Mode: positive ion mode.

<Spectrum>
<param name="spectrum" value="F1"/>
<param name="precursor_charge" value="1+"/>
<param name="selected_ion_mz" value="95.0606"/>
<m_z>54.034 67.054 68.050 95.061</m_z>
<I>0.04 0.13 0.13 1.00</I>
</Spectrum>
Composition C5H7N2+; not identified further. tR 8.5 min. Collision energy 40.
Peak formulas, by exact mass: 54.034 C3H4N+ | 68.050 C4H6N+ | 95.061 C5H7N2+ precursor

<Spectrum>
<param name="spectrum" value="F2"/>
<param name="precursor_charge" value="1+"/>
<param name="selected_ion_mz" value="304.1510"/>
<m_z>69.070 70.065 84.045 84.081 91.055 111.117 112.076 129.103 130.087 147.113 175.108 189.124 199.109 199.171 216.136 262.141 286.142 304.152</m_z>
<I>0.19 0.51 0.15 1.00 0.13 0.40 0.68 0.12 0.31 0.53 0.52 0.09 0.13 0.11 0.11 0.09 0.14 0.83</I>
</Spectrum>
Ion C12H22N3O6+, likely [M+H]+ of C12H21N3O6; structure open. tR 8.4 min. Collision energy 40.
Peak formulas, by exact mass: 69.070 C5H9+ | 70.065 C4H8N+ | 84.045 C4H6NO+ | 84.081 C5H10N+ | 91.055 C7H7+ | 111.117 C8H15+ | 112.076 C6H10NO+ | 129.103 C6H13N2O+ | 130.087 C6H12NO2+ | 147.113 C6H15N2O2+ | 175.108 C7H15N2O3+ | 189.124 C8H17N2O3+ | 199.109 C9H15N2O3+ | 216.136 C9H18N3O3+ | 262.141 C10H20N3O5+ | 304.152 C12H22N3O6+ precursor

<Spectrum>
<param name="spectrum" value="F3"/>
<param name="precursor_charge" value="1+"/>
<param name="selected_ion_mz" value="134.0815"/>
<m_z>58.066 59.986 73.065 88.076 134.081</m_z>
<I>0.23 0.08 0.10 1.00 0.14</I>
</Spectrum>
Composition C5H12NO3+; not identified further. tR 8.5 min. Collision energy 40.
Peak formulas, by exact mass: 58.066 C3H8N+ | 73.065 C4H9O+ | 88.076 C4H10NO+ | 134.081 C5H12NO3+ precursor
Possible structures for C5H11NO3 [M+H]+ (probability): 30% O-methyl-threonine, COC(C)C(N)C(=O)O | 12% 3-(dimethylamino)-2-hydroxypropanoic acid, CN(C)CC(O)C(=O)O | 58% none of these

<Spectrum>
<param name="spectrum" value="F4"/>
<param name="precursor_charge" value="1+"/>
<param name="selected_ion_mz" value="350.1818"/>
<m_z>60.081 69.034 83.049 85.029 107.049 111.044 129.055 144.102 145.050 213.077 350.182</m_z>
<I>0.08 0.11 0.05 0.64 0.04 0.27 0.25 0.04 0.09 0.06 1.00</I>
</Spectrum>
Composition C15H28NO8+; not identified further. tR 8.4 min. Collision energy 40.
Peak formulas, by exact mass: 60.081 C3H10N+ | 69.034 C4H5O+ | 83.049 C5H7O+ | 85.029 C4H5O2+ | 107.049 C7H7O+ | 111.044 C6H7O2+ | 129.055 C6H9O3+ | 144.102 C7H14NO2+ | 145.050 C6H9O4+ | 350.182 C15H28NO8+ precursor

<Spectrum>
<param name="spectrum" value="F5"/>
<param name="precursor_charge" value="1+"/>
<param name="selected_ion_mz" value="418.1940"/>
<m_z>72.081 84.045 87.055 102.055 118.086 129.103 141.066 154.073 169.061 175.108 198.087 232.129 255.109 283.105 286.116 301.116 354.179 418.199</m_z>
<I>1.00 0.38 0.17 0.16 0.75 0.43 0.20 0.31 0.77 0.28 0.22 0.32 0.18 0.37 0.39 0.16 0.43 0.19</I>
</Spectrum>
Ion C16H28N5O8+, likely [M+H]+ of C16H27N5O8; structure open. tR 8.3 min. Collision energy 40.
Peak formulas, by exact mass: 72.081 C4H10N+ | 84.045 C4H6NO+ | 87.055 C3H7N2O+ | 102.055 C4H8NO2+ | 118.086 C5H12NO2+ | 129.103 C6H13N2O+ | 141.066 C6H9N2O2+ | 154.073 C5H8N5O+ | 169.061 C7H9N2O3+ | 175.108 C7H15N2O3+ | 198.087 C8H12N3O3+ | 255.109 C10H15N4O4+ | 283.105 C11H15N4O5+ | 286.116 C10H16N5O5+ | 301.116 C11H17N4O6+ | 354.179 C15H24N5O5+ | 418.199 C16H28N5O8+ precursor
Possible structures for C16H27N5O8 [M+H]+ (probability): 21% CC(C)C(NC(=O)CNC(=O)CNC(=O)CNC(=O)C(N)CCC(=O)O)C(=O)O (in silico) | 79% none of these

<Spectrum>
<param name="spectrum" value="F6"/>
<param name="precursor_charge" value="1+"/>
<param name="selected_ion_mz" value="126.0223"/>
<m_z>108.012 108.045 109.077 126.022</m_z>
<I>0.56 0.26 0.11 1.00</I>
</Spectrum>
Taurine, NCCS(=O)(=O)O; C2H7NO3S, [M+H]+. No standard was run. tR 8.4 min. Collision energy 40.
Peak formulas, by exact mass: 108.012 C2H6NO2S+ | 126.022 C2H8NO3S+ precursor
Possible structures for C2H7NO3S [M+H]+ (probability): 93% Taurine, NCCS(=O)(=O)O | 7% none of these

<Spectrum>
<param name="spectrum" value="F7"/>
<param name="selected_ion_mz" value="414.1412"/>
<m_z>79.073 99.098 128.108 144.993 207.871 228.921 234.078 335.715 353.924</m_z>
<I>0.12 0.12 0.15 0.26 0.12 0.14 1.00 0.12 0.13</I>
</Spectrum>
No confident match or formula. tR 8.3 min. Collision energy 40.

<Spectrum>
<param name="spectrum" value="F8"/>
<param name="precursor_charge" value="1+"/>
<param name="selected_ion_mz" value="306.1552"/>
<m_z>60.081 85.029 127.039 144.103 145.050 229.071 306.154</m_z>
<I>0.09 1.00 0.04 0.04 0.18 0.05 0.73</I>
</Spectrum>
Composition C13H24NO7+; not identified further. tR 8.3 min. Collision energy 40.
Peak formulas, by exact mass: 60.081 C3H10N+ | 85.029 C4H5O2+ | 127.039 C6H7O3+ | 144.103 C7H14NO2+ | 145.050 C6H9O4+ | 229.071 C10H13O6+ | 306.154 C13H24NO7+ precursor

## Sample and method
Instrument: Thermo Q Exactive HF-X Orbitrap
Preparation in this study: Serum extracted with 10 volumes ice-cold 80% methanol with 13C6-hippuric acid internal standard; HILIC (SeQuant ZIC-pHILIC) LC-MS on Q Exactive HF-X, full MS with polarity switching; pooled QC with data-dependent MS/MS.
Run type: pooled QC
Method: positive ion data-dependent MS/MS
Sample: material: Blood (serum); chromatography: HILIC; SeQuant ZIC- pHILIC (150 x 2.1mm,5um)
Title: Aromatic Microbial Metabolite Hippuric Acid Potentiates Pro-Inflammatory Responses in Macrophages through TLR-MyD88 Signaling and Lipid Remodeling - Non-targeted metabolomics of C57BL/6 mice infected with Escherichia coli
